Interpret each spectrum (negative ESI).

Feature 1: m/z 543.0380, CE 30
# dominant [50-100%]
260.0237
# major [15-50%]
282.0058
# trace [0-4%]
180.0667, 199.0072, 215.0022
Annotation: The ion is C18H20N2NaO12S2-. This ion alone may not settle the call. (p = 0.94).
Annotated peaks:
- 260.0237 C9H10NO6S-

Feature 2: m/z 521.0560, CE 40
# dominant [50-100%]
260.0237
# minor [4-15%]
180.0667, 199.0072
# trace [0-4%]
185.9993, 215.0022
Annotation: The ion is C18H21N2O12S2-. Likely class: Carboxylic acids and derivatives. (p = 0.99).
Annotated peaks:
- 180.0667 C9H10NO3-
- 199.0072 C8H7O4S-
- 260.0237 C9H10NO6S-

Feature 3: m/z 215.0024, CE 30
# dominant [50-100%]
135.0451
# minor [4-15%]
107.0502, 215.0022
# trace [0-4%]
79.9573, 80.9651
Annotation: Likely formula C8H8O5S ([M-H]-, ion C8H7O5S-). Likely class: Organic sulfuric acids and derivatives. (p = 1.00).
Annotated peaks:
- 107.0502 C7H7O- (CO4S lost)
- 135.0451 C8H7O2- (SO3 lost)
- 215.0022 C8H7O5S- (precursor)
Chance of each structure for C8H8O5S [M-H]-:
- (5-ethenyl-2-hydroxyphenyl)oxidanesulfonic acid, C=Cc1ccc(O)c(OS(=O)(=O)O)c1 25%
- (4-ethenyl-2-hydroxyphenyl) hydrogen sulfate, C=Cc1ccc(OS(=O)(=O)O)c(O)c1 (in silico) 4%
- not listed 71%

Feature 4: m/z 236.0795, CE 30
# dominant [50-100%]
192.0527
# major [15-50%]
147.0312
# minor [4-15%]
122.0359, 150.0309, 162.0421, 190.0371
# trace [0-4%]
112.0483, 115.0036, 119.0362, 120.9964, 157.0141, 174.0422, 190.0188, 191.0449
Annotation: [M-H]- of Biopterin (C9H11N5O3); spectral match. CC(O)C(O)c1cnc2[nH]c(=N)nc(O)c2n1. Compound class: Organoheterocyclic compounds > Pteridines and derivatives.
Annotated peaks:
- 119.0362 C5H3N4- (C4H7NO3 lost)
- 122.0359 C5H4N3O- (C4H6N2O2 lost)
- 150.0309 C6H4N3O2- (C3H6N2O lost)
- 162.0421 C6H4N5O- (piece *c1cnc2[nH]c(=N)nc(O)c2n1)
- 174.0422 C7H4N5O- (C2H6O2 lost)
- 190.0371 C7H4N5O2- (C2H6O lost)
- 192.0527 C7H6N5O2- (C2H4O lost)

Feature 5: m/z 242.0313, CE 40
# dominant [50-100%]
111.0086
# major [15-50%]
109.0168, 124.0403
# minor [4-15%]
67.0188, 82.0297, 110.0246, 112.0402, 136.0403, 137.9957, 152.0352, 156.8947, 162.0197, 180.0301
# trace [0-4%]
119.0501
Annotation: Likely formula C9H9NO7 ([M-H]-, ion C9H8NO7-). Likely class: Carboxylic acids and derivatives. (p = 0.98).
Annotated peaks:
- 67.0188 C4H3O- (C5H5NO6 lost)
- 82.0297 C4H4NO- (C5H4O6 lost)
- 109.0168 C5H3NO2-•
- 110.0246 C5H4NO2- (C4H4O5 lost)
- 111.0086 C5H3O3- (C4H5NO4 lost)
- 112.0402 C5H6NO2- (C4H2O5 lost)
- 124.0403 C6H6NO2- (C3H2O5 lost)
- 136.0403 C7H6NO2- (C2H2O5 lost)
- 152.0352 C7H6NO3- (C2H2O4 lost)
- 180.0301 C8H6NO4- (CH2O3 lost)

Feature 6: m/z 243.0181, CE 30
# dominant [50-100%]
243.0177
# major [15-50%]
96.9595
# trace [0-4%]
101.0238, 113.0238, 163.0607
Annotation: Likely formula C6H12O8S ([M-H]-, ion C6H11O8S-). (p = 0.93).
Annotated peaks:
- 96.9595 HO4S- (C6H10O4 lost)
- 101.0238 C4H5O3- (C2H6O5S lost)
- 163.0607 C6H11O5- (SO3 lost)
- 243.0177 C6H11O8S- (precursor)
Chance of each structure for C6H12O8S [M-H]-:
- O=CCC(OS(=O)(=O)O)C(O)C(O)CO 18%
- CC(OS(=O)(=O)O)C(O)C(O)C(O)C=O 12%
- CC1OC(O)C(O)C(OS(=O)(=O)O)C1O 8%
- not listed 62%

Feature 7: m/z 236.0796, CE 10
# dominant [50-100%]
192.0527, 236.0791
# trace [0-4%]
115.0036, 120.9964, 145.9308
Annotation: The ion is C9H10N5O3-. Likely class: Pteridines and derivatives. (p = 1.00).
Annotated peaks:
- 192.0527 C7H6N5O2- (C2H4O lost)
- 236.0791 C9H10N5O3- (precursor)

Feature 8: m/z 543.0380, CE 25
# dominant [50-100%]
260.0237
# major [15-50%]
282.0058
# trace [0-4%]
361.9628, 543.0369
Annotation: The ion is C18H20N2NaO12S2-. This ion alone may not settle the call. (p = 0.94).
Annotated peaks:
- 260.0237 C9H10NO6S-
- 543.0369 C18H20N2NaO12S2- (precursor)

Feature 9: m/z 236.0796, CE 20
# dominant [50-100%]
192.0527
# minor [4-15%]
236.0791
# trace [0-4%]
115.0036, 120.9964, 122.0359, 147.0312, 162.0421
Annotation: The ion is C9H10N5O3-. Likely class: Pteridines and derivatives. (p = 1.00).
Annotated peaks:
- 192.0527 C7H6N5O2- (C2H4O lost)
- 236.0791 C9H10N5O3- (precursor)

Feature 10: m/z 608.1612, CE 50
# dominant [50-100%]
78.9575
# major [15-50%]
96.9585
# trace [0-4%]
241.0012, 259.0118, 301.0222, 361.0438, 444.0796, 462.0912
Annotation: Unknown.

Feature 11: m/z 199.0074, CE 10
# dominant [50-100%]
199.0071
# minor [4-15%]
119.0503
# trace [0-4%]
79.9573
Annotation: Likely formula C8H8O4S ([M-H]-, ion C8H7O4S-). Likely class: Organic sulfuric acids and derivatives. (p = 1.00).
Annotated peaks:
- 119.0503 C8H7O- (SO3 lost)
- 199.0071 C8H7O4S- (precursor)
Chance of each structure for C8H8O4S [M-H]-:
- 4-vinylphenol sulfate, C=Cc1ccc(OS(=O)(=O)O)cc1 18%
- (3-ethenylphenyl)oxidanesulfonic acid, C=Cc1cccc(OS(=O)(=O)O)c1 5%
- not listed 77%

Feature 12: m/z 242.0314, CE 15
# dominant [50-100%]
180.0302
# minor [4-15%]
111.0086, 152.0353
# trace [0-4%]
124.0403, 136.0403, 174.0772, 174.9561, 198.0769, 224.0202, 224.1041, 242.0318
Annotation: Ion formula probably C9H8NO7-. (p = 0.79).
Annotated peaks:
- 111.0086 C5H3O3- (C4H5NO4 lost)
- 152.0353 C7H6NO3- (C2H2O4 lost)
- 180.0302 C8H6NO4- (CH2O3 lost)
- 242.0318 C9H8NO7- (precursor)

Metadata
Species named by the depositors: Homo sapiens
Data set: Recurrent unidentified spectra of human urine (consensus spectra)
